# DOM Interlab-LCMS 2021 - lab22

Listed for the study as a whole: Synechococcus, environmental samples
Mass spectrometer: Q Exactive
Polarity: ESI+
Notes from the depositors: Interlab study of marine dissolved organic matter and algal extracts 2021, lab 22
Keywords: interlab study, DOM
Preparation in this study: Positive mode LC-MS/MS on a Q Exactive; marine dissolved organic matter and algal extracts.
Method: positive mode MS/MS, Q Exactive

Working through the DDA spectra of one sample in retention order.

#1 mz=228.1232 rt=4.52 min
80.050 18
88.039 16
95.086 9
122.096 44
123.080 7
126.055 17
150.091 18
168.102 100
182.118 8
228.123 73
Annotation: The ion is C11H18NO4+. Class: Carboxylic acids and derivatives. Confidence 1.00.
Assigned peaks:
- 80.050 C5H6N+
- 88.039 C3H6NO2+
- 95.086 C7H11+
- 122.096 C8H12N+
- 123.080 C8H11O+
- 126.055 C6H8NO2+
- 150.091 C9H12NO+ (loss of C2H6O3)
- 168.102 C9H14NO2+ (loss of C2H4O2)
- 182.118 C10H16NO2+ (loss of CH2O2)
- 228.123 precursor

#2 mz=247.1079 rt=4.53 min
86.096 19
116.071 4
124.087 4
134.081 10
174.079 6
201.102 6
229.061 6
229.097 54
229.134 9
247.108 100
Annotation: The ion is C13H15N2O3+. Confidence 1.00.
Assigned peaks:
- 116.071 C5H10NO2+
- 174.079 C10H10N2O+•
- 201.102 C12H13N2O+ (loss of CH2O2)
- 229.097 C13H13N2O2+ (loss of H2O)
- 247.108 precursor

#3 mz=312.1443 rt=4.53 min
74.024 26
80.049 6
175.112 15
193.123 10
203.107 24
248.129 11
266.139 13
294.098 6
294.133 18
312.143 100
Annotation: Likely formula C15H21NO6 ([M+H]+, ion C15H22NO6+). Confidence 0.92.
Assigned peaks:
- 74.024 C2H4NO2+
- 80.049 C5H6N+
- 175.112 C12H15O+
- 193.123 C12H17O2+
- 203.107 C13H15O2+
- 248.129 C14H18NO3+ (loss of CH2O2 + H2O)
- 266.139 C14H20NO4+ (loss of CH2O2)
- 294.133 C15H20NO5+ (loss of H2O)
- 312.143 precursor
Structure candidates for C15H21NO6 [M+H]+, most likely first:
- Domoic acid, CC(=CC=CC(C)C(=O)O)C1CNC(C(=O)O)C1CC(=O)O 0.28
- none of these 0.72

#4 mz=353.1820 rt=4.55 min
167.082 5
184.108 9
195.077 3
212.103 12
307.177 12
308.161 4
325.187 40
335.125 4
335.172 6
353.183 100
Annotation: The ion is C16H25N4O5+. Confidence 1.00.
Assigned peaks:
- 167.082 C8H11N2O2+
- 184.108 C8H14N3O2+
- 195.077 C9H11N2O3+
- 212.103 C9H14N3O3+
- 307.177 C15H23N4O3+ (loss of CH2O2)
- 308.161 C15H22N3O4+ (loss of CH3NO)
- 325.187 C15H25N4O4+ (loss of CO)
- 335.172 C16H23N4O4+ (loss of H2O)
- 353.183 precursor

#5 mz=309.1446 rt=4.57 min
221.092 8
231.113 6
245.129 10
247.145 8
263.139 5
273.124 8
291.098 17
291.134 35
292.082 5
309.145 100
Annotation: The ion is C15H21N2O5+. Confidence 0.98.
Assigned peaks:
- 221.092 C11H13N2O3+ (loss of C4H8O2)
- 231.113 C13H15N2O2+ (loss of C2H6O3)
- 245.129 C14H17N2O2+ (loss of CH2O2 + H2O)
- 247.145 C14H19N2O2+ (loss of CH2O3)
- 263.139 C14H19N2O3+ (loss of CH2O2)
- 273.124 C15H17N2O3+ (loss of 2 H2O)
- 291.134 C15H19N2O4+ (loss of H2O)
- 309.145 precursor

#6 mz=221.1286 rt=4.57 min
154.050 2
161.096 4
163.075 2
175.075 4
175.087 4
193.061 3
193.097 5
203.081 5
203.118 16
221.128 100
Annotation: The ion is C12H17N2O2+. Confidence 0.96.
Assigned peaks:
- 161.096 C11H13O+ (loss of CH4N2O)
- 163.075 C10H11O2+ (loss of C2H6N2)
- 175.075 C11H11O2+ (loss of CH6N2)
- 175.087 C10H11N2O+ (loss of C2H6O)
- 193.097 C10H13N2O2+ (loss of C2H4)
- 203.118 C12H15N2O+ (loss of H2O)
- 221.128 precursor

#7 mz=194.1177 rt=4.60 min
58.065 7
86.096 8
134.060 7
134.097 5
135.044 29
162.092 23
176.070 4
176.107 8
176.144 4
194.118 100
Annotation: The ion is C11H16NO2+. Confidence 0.99.
Assigned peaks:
- 58.065 C3H8N+
- 86.096 C5H12N+
- 134.060 C8H8NO+ (loss of C3H8O)
- 134.097 C9H12N+ (loss of C2H4O2)
- 135.044 C8H7O2+ (loss of C3H9N)
- 162.092 C10H12NO+ (loss of CH4O)
- 176.107 C11H14NO+ (loss of H2O)
- 194.118 precursor

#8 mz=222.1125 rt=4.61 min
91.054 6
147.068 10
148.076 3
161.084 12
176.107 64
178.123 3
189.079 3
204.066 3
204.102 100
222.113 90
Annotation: Likely formula C12H15NO3 ([M+H]+, ion C12H16NO3+). Confidence 0.92.
Assigned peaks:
- 91.054 C7H7+
- 147.068 C9H9NO+•
- 161.084 C10H11NO+•
- 176.107 C11H14NO+ (loss of CH2O2)
- 204.102 C12H14NO2+ (loss of H2O)
- 222.113 precursor

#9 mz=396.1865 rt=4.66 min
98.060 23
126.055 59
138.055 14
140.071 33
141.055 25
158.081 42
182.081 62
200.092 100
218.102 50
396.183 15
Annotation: Likely formula C16H29NO10 ([M+H]+, ion C16H30NO10+). Confidence 0.92.
Assigned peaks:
- 98.060 C5H8NO+
- 126.055 C6H8NO2+
- 138.055 C7H8NO2+
- 140.071 C7H10NO2+
- 141.055 C7H9O3+
- 158.081 C7H12NO3+
- 182.081 C9H12NO3+
- 200.092 C9H14NO4+
- 218.102 C9H16NO5+
- 396.183 precursor

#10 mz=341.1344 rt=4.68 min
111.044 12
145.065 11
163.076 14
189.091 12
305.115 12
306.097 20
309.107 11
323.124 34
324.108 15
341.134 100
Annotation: Best ion formula, uncertain: C15H21N2O7+. Confidence 0.84.
Assigned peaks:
- 111.044 C6H7O2+
- 145.065 C10H9O+
- 163.076 C10H11O2+
- 189.091 C12H13O2+
- 306.097 C15H16NO6+ (loss of H2O + NH3)
- 309.107 C14H17N2O6+ (loss of CH4O)
- 323.124 C15H19N2O6+ (loss of H2O)
- 324.108 C15H18NO7+ (loss of NH3)
- 341.134 precursor

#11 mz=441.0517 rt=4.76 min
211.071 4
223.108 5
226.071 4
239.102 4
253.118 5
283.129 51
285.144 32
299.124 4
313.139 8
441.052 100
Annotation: Unknown.

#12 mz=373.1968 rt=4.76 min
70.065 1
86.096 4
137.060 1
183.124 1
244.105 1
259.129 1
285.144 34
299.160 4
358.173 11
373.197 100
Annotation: Likely formula C17H28N2O7 ([M+H]+, ion C17H29N2O7+). Confidence 0.91.
Assigned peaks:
- 70.065 C4H8N+
- 86.096 C5H12N+
- 285.144 C13H21N2O5+ (loss of C4H8O2)
- 299.160 C14H23N2O5+ (loss of C3H6O2)
- 358.173 C16H26N2O7+•
- 373.197 precursor

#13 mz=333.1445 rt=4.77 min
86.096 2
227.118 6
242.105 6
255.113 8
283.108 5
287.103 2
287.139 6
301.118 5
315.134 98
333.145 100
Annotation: The ion is C17H21N2O5+. Confidence 1.00.
Assigned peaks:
- 227.118 C14H15N2O+
- 255.113 C15H15N2O2+ (loss of C2H6O3)
- 283.108 C16H15N2O3+ (loss of CH6O2)
- 287.139 C16H19N2O3+ (loss of CH2O2)
- 301.118 C16H17N2O4+ (loss of CH4O)
- 315.134 C17H19N2O4+ (loss of H2O)
- 333.145 precursor

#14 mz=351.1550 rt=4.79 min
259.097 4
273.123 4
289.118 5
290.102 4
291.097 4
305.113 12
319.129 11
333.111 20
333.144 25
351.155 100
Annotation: The ion is C17H23N2O6+. Confidence 0.91.
Assigned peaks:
- 259.097 C15H15O4+ (loss of C2H8N2O2)
- 273.123 C15H17N2O3+ (loss of C2H6O3)
- 289.118 C15H17N2O4+ (loss of C2H6O2)
- 290.102 C15H16NO5+ (loss of C2H7NO)
- 291.097 C14H15N2O5+ (loss of C3H8O)
- 305.113 C15H17N2O5+ (loss of C2H6O)
- 319.129 C16H19N2O5+ (loss of CH4O)
- 333.144 C17H21N2O5+ (loss of H2O)
- 351.155 precursor

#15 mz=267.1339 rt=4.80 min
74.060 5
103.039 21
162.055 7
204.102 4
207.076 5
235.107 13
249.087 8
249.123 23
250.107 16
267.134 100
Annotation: Likely formula C13H18N2O4 ([M+H]+, ion C13H19N2O4+). Confidence 0.84.
Assigned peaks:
- 74.060 C3H8NO+
- 103.039 C4H7O3+
- 162.055 C9H8NO2+
- 204.102 C12H14NO2+ (loss of CH5NO2)
- 207.076 C10H11N2O3+ (loss of C3H8O)
- 235.107 C12H15N2O3+ (loss of CH4O)
- 249.123 C13H17N2O3+ (loss of H2O)
- 250.107 C13H16NO4+ (loss of NH3)
- 267.134 precursor
Structure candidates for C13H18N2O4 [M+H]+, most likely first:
- H-Thr-Phe-OH, CC(O)C(N)C(=O)NC(Cc1ccccc1)C(=O)O 0.07
- COCC(N)C(=O)NC(Cc1ccccc1)C(=O)O 0.04
- none of these 0.89

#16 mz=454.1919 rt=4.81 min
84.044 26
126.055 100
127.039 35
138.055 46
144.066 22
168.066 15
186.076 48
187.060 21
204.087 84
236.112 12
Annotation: The ion is C18H32NO12+. Class: Organooxygen compounds. Confidence 1.00.
Assigned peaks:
- 84.044 C4H6NO+
- 126.055 C6H8NO2+
- 127.039 C6H7O3+
- 138.055 C7H8NO2+
- 144.066 C6H10NO3+
- 168.066 C8H10NO3+
- 186.076 C8H12NO4+
- 187.060 C8H11O5+
- 204.087 C8H14NO5+
- 236.112 C9H18NO6+

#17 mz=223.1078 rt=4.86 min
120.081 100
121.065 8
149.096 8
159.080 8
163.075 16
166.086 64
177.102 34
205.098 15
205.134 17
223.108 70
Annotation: Not annotated.

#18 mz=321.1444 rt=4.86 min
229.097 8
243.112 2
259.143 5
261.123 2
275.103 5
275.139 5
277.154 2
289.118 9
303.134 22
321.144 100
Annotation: The ion is C16H21N2O5+. Confidence 0.95.
Assigned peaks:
- 229.097 C13H13N2O2+ (loss of C3H8O3)
- 243.112 C14H15N2O2+ (loss of C2H6O3)
- 259.143 C15H19N2O2+ (loss of CH2O3)
- 261.123 C14H17N2O3+ (loss of C2H4O2)
- 275.103 C14H15N2O4+ (loss of C2H6O)
- 275.139 C15H19N2O3+ (loss of CH2O2)
- 277.154 C15H21N2O3+ (loss of CO2)
- 289.118 C15H17N2O4+ (loss of CH4O)
- 303.134 C16H19N2O4+ (loss of H2O)
- 321.144 precursor

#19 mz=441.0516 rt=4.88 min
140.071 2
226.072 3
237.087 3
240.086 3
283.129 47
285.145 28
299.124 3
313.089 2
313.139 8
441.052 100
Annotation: Unassigned.

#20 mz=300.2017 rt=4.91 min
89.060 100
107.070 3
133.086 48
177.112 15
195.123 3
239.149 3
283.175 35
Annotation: Best structure, with high confidence: Hexaethylene glycol, OCCOCCOCCOCCOCCOCCO (C12H26O7, [M+NH4]+). Confidence 0.95.
Assigned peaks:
- 89.060 C4H9O2+ (*CCOCCO)
- 133.086 C6H13O3+ (*CCOCCOCCO)
- 283.175 C12H27O7+ (loss of NH3)
Structure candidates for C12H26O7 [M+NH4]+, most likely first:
- Hexaethylene glycol, OCCOCCOCCOCCOCCOCCO 0.95
- none of these 0.05

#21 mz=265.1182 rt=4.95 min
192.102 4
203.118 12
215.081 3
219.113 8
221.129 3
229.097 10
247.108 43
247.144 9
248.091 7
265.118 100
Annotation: The ion is C13H17N2O4+. Confidence 1.00.
Assigned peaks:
- 192.102 C11H14NO2+ (loss of C2H3NO2)
- 203.118 C12H15N2O+ (loss of CH2O3)
- 215.081 C12H11N2O2+ (loss of CH6O2)
- 219.113 C12H15N2O2+ (loss of CH2O2)
- 221.129 C12H17N2O2+ (loss of CO2)
- 229.097 C13H13N2O2+ (loss of 2 H2O)
- 247.108 C13H15N2O3+ (loss of H2O)
- 248.091 C13H14NO4+ (loss of NH3)
- 265.118 precursor

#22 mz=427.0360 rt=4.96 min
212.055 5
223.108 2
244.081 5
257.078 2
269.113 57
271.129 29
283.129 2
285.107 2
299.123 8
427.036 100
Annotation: Unknown.

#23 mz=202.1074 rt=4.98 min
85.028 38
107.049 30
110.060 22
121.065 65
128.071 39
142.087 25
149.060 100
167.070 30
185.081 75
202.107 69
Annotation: Unknown.

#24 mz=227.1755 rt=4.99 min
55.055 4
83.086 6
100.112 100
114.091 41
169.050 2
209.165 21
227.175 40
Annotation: The ion is C12H23N2O2+. Confidence 0.99.
Assigned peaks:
- 83.086 C6H11+
- 100.112 C6H14N+
- 114.091 C6H12NO+
- 209.165 C12H21N2O+ (loss of H2O)
- 227.175 precursor

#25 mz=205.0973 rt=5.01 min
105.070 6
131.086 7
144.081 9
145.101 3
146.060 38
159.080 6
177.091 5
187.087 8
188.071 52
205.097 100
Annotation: The ion is C11H13N2O2+. Class: Indoles and derivatives. Confidence 1.00.
Assigned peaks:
- 105.070 C8H9+
- 131.086 C10H11+ (loss of CH2N2O2)
- 144.081 C10H10N+ (loss of CH3NO2)
- 146.060 C9H8NO+ (loss of C2H5NO)
- 187.087 C11H11N2O+ (loss of H2O)
- 188.071 C11H10NO2+ (loss of NH3)
- 205.097 precursor

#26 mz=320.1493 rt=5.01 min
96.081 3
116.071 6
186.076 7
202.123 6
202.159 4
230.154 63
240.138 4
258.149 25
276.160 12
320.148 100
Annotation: Likely formula C17H21NO5 ([M+H]+, ion C17H22NO5+). Confidence 0.86.
Assigned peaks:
- 96.081 C6H10N+
- 116.071 C5H10NO2+
- 186.076 C8H12NO4+
- 202.123 C13H16NO+
- 202.159 C14H20N+
- 230.154 C15H20NO+ (loss of C2H2O4)
- 240.138 C16H18NO+ (loss of CH4O4)
- 258.149 C16H20NO2+ (loss of CH2O3)
- 276.160 C16H22NO3+ (loss of CO2)
- 320.148 precursor

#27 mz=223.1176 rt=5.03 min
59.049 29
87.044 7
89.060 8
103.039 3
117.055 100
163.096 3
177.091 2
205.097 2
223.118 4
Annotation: Likely formula C9H18O6 ([M+H]+, ion C9H19O6+). Class: Carboxylic acids and derivatives. Confidence 0.98.
Assigned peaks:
- 59.049 C3H7O+
- 87.044 C4H7O2+
- 89.060 C4H9O2+
- 117.055 C5H9O3+
- 223.118 precursor
Structure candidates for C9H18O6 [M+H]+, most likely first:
- methyl 2-[2-[2-(2-hydroxyethoxy)ethoxy]ethoxy]acetate, COC(=O)COCCOCCOCCO 0.22
- 2-[2-(2-hydroxyethoxy)ethoxy]ethyl 2-methoxyacetate, COCC(=O)OCCOCCOCCO 0.12
- none of these 0.66

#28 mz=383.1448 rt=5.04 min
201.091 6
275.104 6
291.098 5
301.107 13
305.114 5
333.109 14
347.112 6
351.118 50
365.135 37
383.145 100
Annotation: Best ion formula, uncertain: C17H23N2O8+. Confidence 0.80.
Assigned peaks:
- 201.091 C13H13O2+
- 275.104 C14H15N2O4+
- 291.098 C14H15N2O5+ (loss of C3H8O3)
- 305.114 C15H17N2O5+ (loss of C2H6O3)
- 333.109 C16H17N2O6+ (loss of CH6O2)
- 351.118 C16H19N2O7+ (loss of CH4O)
- 365.135 C17H21N2O7+ (loss of H2O)
- 383.145 precursor

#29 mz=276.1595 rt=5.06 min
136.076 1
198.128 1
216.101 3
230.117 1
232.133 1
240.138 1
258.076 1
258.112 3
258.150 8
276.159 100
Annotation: The ion is C16H22NO3+. Confidence 0.98.
Assigned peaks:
- 136.076 C8H10NO+
- 198.128 C14H16N+ (loss of C2H6O3)
- 216.101 C13H14NO2+ (loss of C3H8O)
- 230.117 C14H16NO2+ (loss of C2H6O)
- 232.133 C14H18NO2+ (loss of C2H4O)
- 240.138 C16H18NO+ (loss of 2 H2O)
- 258.150 C16H20NO2+ (loss of H2O)
- 276.159 precursor

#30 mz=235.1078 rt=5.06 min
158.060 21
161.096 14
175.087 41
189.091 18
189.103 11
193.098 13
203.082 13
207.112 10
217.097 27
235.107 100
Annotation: Likely formula C12H14N2O3 ([M+H]+, ion C12H15N2O3+). Confidence 0.79.
Assigned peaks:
- 158.060 C10H8NO+ (loss of C2H7NO2)
- 161.096 C11H13O+ (loss of CH2N2O2)
- 175.087 C10H11N2O+ (loss of C2H4O2)
- 189.103 C11H13N2O+ (loss of CH2O2)
- 193.098 C10H13N2O2+ (loss of C2H2O)
- 203.082 C11H11N2O2+ (loss of CH4O)
- 207.112 C11H15N2O2+ (loss of CO)
- 217.097 C12H13N2O2+ (loss of H2O)
- 235.107 precursor

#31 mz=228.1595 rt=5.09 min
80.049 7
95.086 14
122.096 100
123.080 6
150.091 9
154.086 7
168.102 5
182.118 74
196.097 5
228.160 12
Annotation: Likely formula C12H21NO3 ([M+H]+, ion C12H22NO3+). Confidence 0.82.
Assigned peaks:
- 80.049 C5H6N+
- 95.086 C7H11+
- 122.096 C8H12N+
- 123.080 C8H11O+
- 150.091 C9H12NO+ (loss of C3H10O2)
- 154.086 C8H12NO2+ (loss of C4H10O)
- 168.102 C9H14NO2+ (loss of C3H8O)
- 182.118 C10H16NO2+ (loss of C2H6O)
- 228.160 precursor

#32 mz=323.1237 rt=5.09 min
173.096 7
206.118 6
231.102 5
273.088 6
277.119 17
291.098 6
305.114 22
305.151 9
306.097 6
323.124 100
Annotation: The ion is C15H19N2O6+. Confidence 0.95.
Assigned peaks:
- 173.096 C12H13O+
- 206.118 C12H16NO2+
- 231.102 C14H15O3+ (loss of CH4N2O3)
- 273.088 C14H13N2O4+ (loss of CH6O2)
- 277.119 C14H17N2O4+ (loss of CH2O2)
- 291.098 C14H15N2O5+ (loss of CH4O)
- 305.114 C15H17N2O5+ (loss of H2O)
- 306.097 C15H16NO6+ (loss of NH3)
- 323.124 precursor

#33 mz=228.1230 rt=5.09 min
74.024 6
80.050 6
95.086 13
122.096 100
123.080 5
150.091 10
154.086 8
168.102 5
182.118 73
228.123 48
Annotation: Likely formula C11H17NO4 ([M+H]+, ion C11H18NO4+). Class: Carboxylic acids and derivatives. Confidence 0.91.
Assigned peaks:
- 74.024 C2H4NO2+
- 80.050 C5H6N+
- 95.086 C7H11+
- 122.096 C8H12N+
- 123.080 C8H11O+
- 150.091 C9H12NO+ (loss of C2H6O3)
- 154.086 C8H12NO2+ (loss of C3H6O2)
- 168.102 C9H14NO2+ (loss of C2H4O2)
- 182.118 C10H16NO2+ (loss of CH2O2)
- 228.123 precursor
Structure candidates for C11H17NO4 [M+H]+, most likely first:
- C=C(C)C1CNC(C(=O)O)C1CC(=O)OC (in silico) 0.15
- none of these 0.85

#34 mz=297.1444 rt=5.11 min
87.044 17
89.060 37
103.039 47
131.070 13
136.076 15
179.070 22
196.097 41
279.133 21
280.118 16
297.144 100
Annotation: Likely formula C14H20N2O5 ([M+H]+, ion C14H21N2O5+). Confidence 0.93.
Assigned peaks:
- 87.044 C4H7O2+
- 89.060 C4H9O2+
- 103.039 C4H7O3+
- 131.070 C6H11O3+
- 136.076 C8H10NO+
- 179.070 C10H11O3+
- 196.097 C10H14NO3+
- 279.133 C14H19N2O4+ (loss of H2O)
- 280.118 C14H18NO5+ (loss of NH3)
- 297.144 precursor

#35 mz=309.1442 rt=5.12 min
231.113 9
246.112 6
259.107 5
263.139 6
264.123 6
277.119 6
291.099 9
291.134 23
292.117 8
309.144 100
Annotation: The ion is C15H21N2O5+. Confidence 0.98.
Assigned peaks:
- 231.113 C13H15N2O2+ (loss of C2H6O3)
- 246.112 C14H16NO3+ (loss of CH5NO2)
- 259.107 C14H15N2O3+ (loss of CH6O2)
- 263.139 C14H19N2O3+ (loss of CH2O2)
- 264.123 C14H18NO4+ (loss of CH3NO)
- 277.119 C14H17N2O4+ (loss of CH4O)
- 291.134 C15H19N2O4+ (loss of H2O)
- 292.117 C15H18NO5+ (loss of NH3)
- 309.144 precursor

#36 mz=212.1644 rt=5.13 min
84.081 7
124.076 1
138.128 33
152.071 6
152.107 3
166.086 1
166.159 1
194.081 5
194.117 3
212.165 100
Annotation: The ion is C12H22NO2+. Confidence 1.00.
Assigned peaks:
- 84.081 C5H10N+
- 138.128 C9H16N+ (loss of C3H6O2)
- 152.107 C9H14NO+ (loss of C3H8O)
- 212.165 precursor

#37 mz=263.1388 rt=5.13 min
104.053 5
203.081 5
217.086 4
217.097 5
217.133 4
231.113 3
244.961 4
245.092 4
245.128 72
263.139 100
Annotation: The ion is C14H19N2O3+. Confidence 1.00.
Assigned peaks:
- 203.081 C11H11N2O2+ (loss of C3H8O)
- 217.086 C13H13O3+ (loss of CH6N2)
- 217.097 C12H13N2O2+ (loss of C2H6O)
- 217.133 C13H17N2O+ (loss of CH2O2)
- 231.113 C13H15N2O2+ (loss of CH4O)
- 245.128 C14H17N2O2+ (loss of H2O)
- 263.139 precursor

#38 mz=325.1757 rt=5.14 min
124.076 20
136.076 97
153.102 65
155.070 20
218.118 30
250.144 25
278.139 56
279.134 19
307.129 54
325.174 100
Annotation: The ion is C16H25N2O5+. Confidence 0.98.
Assigned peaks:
- 124.076 C7H10NO+
- 136.076 C8H10NO+
- 153.102 C8H13N2O+
- 155.070 C8H11O3+
- 218.118 C13H16NO2+
- 250.144 C14H20NO3+ (loss of C2H5NO2)
- 278.139 C15H20NO4+ (loss of CH5NO)
- 279.134 C14H19N2O4+ (loss of C2H6O)
- 325.174 precursor
